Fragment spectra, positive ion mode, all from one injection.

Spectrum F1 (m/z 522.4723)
strong, over 25%: 57.070 [C4H9+], 59.050 [C3H7O+], 71.086 [C5H11+], 85.101 [C6H13+], 117.091 [C6H13O2+]
medium, 5 to 25%: 57.034 [C3H5O+], 83.086 [C6H11+], 99.117 [C7H15+], 255.268 [C17H35O+], 274.777, 296.323, 313.310, 484.795
Assignment: C29H64NO6+; most likely C29H60O6 as [M+NH4]+. No structure assigned. Class: Organooxygen compounds. (p = 0.94). Retention time: 451 s.
Candidates for C29H60O6 [M+NH4]+, with the chance of each: CCCCCCCCCCCCCCOCC(C)OCC(C)OCC(C)OCC(C)OCC(C)O (in silico) 0.15; other 0.85

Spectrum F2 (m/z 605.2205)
strong, over 25%: 189.052 [C9H10NaO3+], 443.169 [C22H28NaO8+], 605.217 [C28H38NaO13+ precursor]
medium, 5 to 25%: 81.034 [C5H5O+], 185.042 [C6H10NaO5+], 309.094 [C13H18NaO7+], 427.132
weak, up to 5%: 53.929, 56.965, 83.049 [C5H7O+], 112.150, 131.085 [C10H11+], 145.101 [C11H13+], 150.176, 232.939, 264.956, 329.972, 332.737, 344.788, 370.450, 394.779, 406.866, 442.160
Assignment: The ion is C28H38NaO13+. (p = 0.94). Retention time: 165 s.
Candidates for C28H38O13 [M+Na]+, with the chance of each: 5,5'-Dimethoxylariciresinol 4-O-glucoside, COc1cc(CC2COC(c3cc(OC)c(OC4OC(CO)C(O)C(O)C4O)c(OC)c3)C2CO)cc(OC)c1O 0.34; Tortoside B (Manglieside E), COc1cc(C2OCC(Cc3cc(OC)c(OC4OC(CO)C(O)C(O)C4O)c(OC)c3)C2CO)cc(OC)c1O 0.25; COc1cc(C2c3cc(OC)c(OC)c(O)c3CC(CO)C2CO)cc(OC)c1OC1OC(CO)C(O)C(O)C1O 0.04; other 0.37

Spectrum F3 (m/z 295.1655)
strong, over 25%: 121.040 [C6H5N2O+], 277.155 [C15H21N2O3+ loss of H2O]
medium, 5 to 25%: 93.070 [C7H9+], 95.085 [C7H11+], 149.133 [C11H17+], 159.055 [C9H7N2O+], 167.143 [C11H19O+], 209.117 [C12H17O3+ loss of C3H6N2O]
weak, up to 5%: 69.070, 71.049 [C4H7O+], 107.086, 109.101, 121.101, 125.059, 127.112, 139.111, 161.071
Assignment: C15H23N2O4+; most likely C15H22N2O4 as [M+H]+. No structure assigned. (p = 0.84). Retention time: 191 s.

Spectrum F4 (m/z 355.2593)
strong, over 25%: 84.045 [C4H6NO+], 129.066 [C5H9N2O2+], 130.050 [C5H8NO3+], 147.076 [C5H11N2O3+]
medium, 5 to 25%: 67.055 [C5H7+], 69.070 [C5H9+], 81.070 [C6H9+], 83.061 [C4H7N2+], 95.085 [C7H11+], 101.071 [C4H9N2O+], 105.034 [C7H5O+], 109.101 [C8H13+], 111.080 [C7H11O+], 121.101 [C9H13+], 135.116 [C10H15+], 159.077 [C6H11N2O3+], 191.179 [C14H23+], 209.190 [C14H25O+], 355.258 [C19H35N2O4+ precursor]
weak, up to 5%: 55.055, 70.065, 83.086, 97.101, 107.085 [C8H11+], 149.060 [C9H9O2+], 149.133, 163.076, 226.217 [C14H28NO+]
Assignment: C19H35N2O4+; most likely C19H34N2O4 as [M+H]+. No structure assigned. Class: Carboxylic acids and derivatives. (p = 0.95). Retention time: 286 s.

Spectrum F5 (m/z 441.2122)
strong, over 25%: 95.049 [C6H7O+], 117.070 [C9H9+], 131.085 [C10H11+], 143.086 [C11H11+], 183.117 [C14H15+], 201.127 [C14H17O+]
medium, 5 to 25%: 67.055 [C5H7+], 71.049, 79.054 [C6H7+], 81.070 [C6H9+], 91.054 [C7H7+], 93.070 [C7H9+], 97.065 [C6H9O+], 105.070 [C8H9+], 115.054 [C9H7+], 118.078, 119.086 [C9H11+], 121.065 [C8H9O+], 128.062 [C10H8+•], 129.070 [C10H9+], 141.070 [C11H9+], 147.080 [C10H11O+], 155.086 [C12H11+], 157.101 [C12H13+], 159.080 [C11H11O+], 159.117 [C12H15+], 168.093, 261.148
Assignment: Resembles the [M+H]+ spectrum of a known compound (C=CC1(C)CC(OC(=O)C(=CCOC(C)=O)CO)C(C(=C)C(=O)OC)C(O)C1C(=C)CO, m/z 453.2119); the precursor differs by -C. 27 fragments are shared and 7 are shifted. That gives C22H32O9 ([M+H]+). Treat the relationship as a lead only. Retention time: 244 s.

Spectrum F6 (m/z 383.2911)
strong, over 25%: 84.045 [C4H6NO+], 129.066 [C5H9N2O2+], 130.050 [C5H8NO3+], 147.076 [C5H11N2O3+]
medium, 5 to 25%: 81.070 [C6H9+], 83.061 [C4H7N2+], 95.085 [C7H11+], 101.071 [C4H9N2O+], 121.101 [C9H13+], 135.117 [C10H15+], 219.211 [C16H27+], 237.221 [C16H29O+], 254.248 [C16H32NO+]
weak, up to 5%: 57.070, 67.055 [C5H7+], 69.070, 83.086 [C6H11+], 93.070, 97.101, 102.055, 109.101, 111.080 [C7H11O+], 123.117, 159.077 [C6H11N2O3+]
Assignment: The ion is C21H39N2O4+. Class: Carboxylic acids and derivatives. (p = 1.00). Retention time: 315 s.

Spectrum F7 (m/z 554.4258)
strong, over 25%: 57.070 [C4H9+], 71.086 [C5H11+], 73.029 [C3H5O2+], 85.101 [C6H13+], 89.060 [C4H9O2+], 133.086 [C6H13O3+]
medium, 5 to 25%: 87.044 [C4H7O2+], 99.117 [C7H15+], 177.112 [C8H17O4+], 327.200
weak, up to 5%: 69.070, 73.065, 107.070 [C4H11O3+], 113.132, 117.091, 239.149, 509.410
Assignment: C28H60NO9+; most likely C28H56O9 as [M+NH4]+. No structure assigned. (p = 0.97). Retention time: 380 s.
Candidates for C28H56O9 [M+NH4]+, with the chance of each: CCCCCCCCCCCCCC(=O)OCCOCCOCCOCCOCCOCCOCCO 0.25; other 0.75

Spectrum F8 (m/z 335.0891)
strong, over 25%: 105.034 [C7H5O+], 163.075 [C10H11O2+], 317.210, 335.090 [C18H16NaO5+ precursor]
medium, 5 to 25%: 57.070 [C4H9+], 67.055 [C5H7+], 78.878, 81.070 [C6H9+], 83.085 [C6H11+], 91.054 [C7H7+], 95.049 [C6H7O+], 95.085 [C7H11+], 97.101, 99.044 [C5H7O2+], 105.070 [C8H9+], 107.085 [C8H11+], 109.101, 123.080 [C8H11O+], 127.113, 133.101 [C10H13+], 135.117, 149.059 [C9H9O2+], 163.112, 211.094, 219.138, 277.177, 299.201, 317.178
Assignment: The ion is C18H16NaO5+. Another ion of the same compound would help confirm this. (p = 0.97). Retention time: 262 s.

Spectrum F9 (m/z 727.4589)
strong, over 25%: 89.060 [C4H9O2+], 727.461 [C37H68NaO12+ precursor]
medium, 5 to 25%: 71.086 [C5H11+], 73.029 [C3H5O2+], 87.044 [C4H7O2+], 111.042 [C4H8NaO2+], 121.065 [C8H9O+], 127.037 [C4H8NaO3+], 133.086 [C6H13O3+], 155.068 [C6H12NaO3+], 171.063 [C6H12NaO4+], 199.095 [C8H16NaO4+], 271.152 [C12H24NaO5+], 463.251 [C20H40NaO10+]
weak, up to 5%: 73.065 [C4H9O+], 85.101 [C6H13+], 97.101 [C7H13+], 111.117 [C8H15+], 177.112 [C8H17O4+], 183.098, 214.119, 215.089 [C8H16NaO5+], 243.122, 287.146 [C12H24NaO6+], 375.201 [C18H31O8+], 385.177, 587.883, 641.355
Assignment: C37H68NaO12+; most likely C37H68O12 as [M+Na]+. No structure assigned. (p = 0.92). Retention time: 339 s.
Candidates for C37H68O12 [M+Na]+, with the chance of each: CCCCCCC(C)(C)c1ccc(OCCOCCOCCOCCOCCOCCOCCOCCOCCOCCOCCO)cc1 0.11; CCCCCCCCCc1ccc(OCCOCCOCCOCCOCCOCCOCCOCCOCCOCCOCCO)cc1 0.11; other 0.78

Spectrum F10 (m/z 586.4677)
strong, over 25%: 109.101 [C8H13+], 127.112 [C8H15O+], 209.154 [C13H21O2+], 227.164 [C13H23O3+]
medium, 5 to 25%: 67.055 [C5H7+], 85.065 [C5H9O+], 99.044 [C5H7O2+], 121.101 [C9H13+], 123.081 [C8H11O+], 125.097 [C8H13O+], 127.075 [C7H11O2+], 151.112 [C10H15O+], 153.091 [C9H13O2+], 169.122 [C10H17O2+], 191.143 [C13H19O+]
weak, up to 5%: 56.899, 59.050, 69.906
Assignment: The ion is best explained as C33H64NO7+. Retention time: 446 s.

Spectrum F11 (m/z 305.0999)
strong, over 25%: 157.084 [C6H14NaO3+], 305.100 [C14H18NaO6+ precursor]
medium, 5 to 25%: 99.044 [C5H7O2+], 111.081 [C7H11O+], 121.101 [C9H13+], 135.080 [C9H11O+], 189.016 [C8H6NaO4+], 287.164
weak, up to 5%: 81.070 [C6H9+], 85.028, 93.070 [C7H9+], 95.049 [C6H7O+], 95.086 [C7H11+], 107.085, 109.065 [C7H9O+], 110.059, 121.064, 139.074 [C6H12NaO2+], 149.096 [C10H13O+], 159.082, 159.117 [C12H15+], 161.096, 163.112, 166.979, 173.095, 177.090 [C11H13O2+], 191.107 [C12H15O2+], 287.128
Assignment: C14H18NaO6+; most likely C14H18O6 as [M+Na]+. No structure assigned. Class: Benzene and substituted derivatives. (p = 0.95). Retention time: 186 s.

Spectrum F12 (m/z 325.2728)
strong, over 25%: 325.272 [C20H37O3+ precursor]
medium, 5 to 25%: 57.070 [C4H9+], 69.070 [C5H9+], 71.086 [C5H11+], 81.070 [C6H9+], 83.086 [C6H11+], 85.101 [C6H13+], 95.086 [C7H11+], 109.101 [C8H13+], 123.117 [C9H15+]
weak, up to 5%: 55.055 [C4H7+], 67.054 [C5H7+], 79.054 [C6H7+], 85.073, 93.069 [C7H9+], 95.049 [C6H7O+], 97.065 [C6H9O+], 97.101 [C7H13+], 107.085 [C8H11+], 119.086 [C9H11+], 121.065 [C8H9O+], 121.101 [C9H13+], 135.116 [C10H15+], 155.142 [C10H19O+], 167.070, 195.066, 211.094, 279.231 [C18H31O2+ loss of C2H6O]
Assignment: The ion is C20H37O3+. (p = 1.00). Retention time: 368 s.

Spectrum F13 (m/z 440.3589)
strong, over 25%: 89.060 [C4H9O2+], 133.086 [C6H13O3+]
medium, 5 to 25%: 57.071 [C4H9+], 71.086 [C5H11+], 85.101 [C6H13+], 177.112 [C8H17O4+], 283.173, 423.331 [C22H47O7+ loss of NH3]
weak, up to 5%: 69.070, 95.086, 229.217, 371.196
Assignment: C22H50NO7+; most likely C22H46O7 as [M+NH4]+. No structure assigned. Class: Organooxygen compounds. (p = 0.96). Retention time: 316 s.
Candidates for C22H46O7 [M+NH4]+, with the chance of each: CCCCCCCCCCOCCOCCOCCOCCOCCOCCO 0.45; CC(C)CCCCCCCOCCOCCOCCOCCOCCOCCO 0.06; other 0.49

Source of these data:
Sample origin: Homo sapiens
Acquired on: Q Exactive
Time: day 26
Method: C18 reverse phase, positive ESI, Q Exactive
Extract: ethanol-water (1:1)
Material: skin swab
Clinical group: Staphylococcus aureus device infection
Treatment: bacteriophage therapy with antibiotics
Study: Bacteriophage
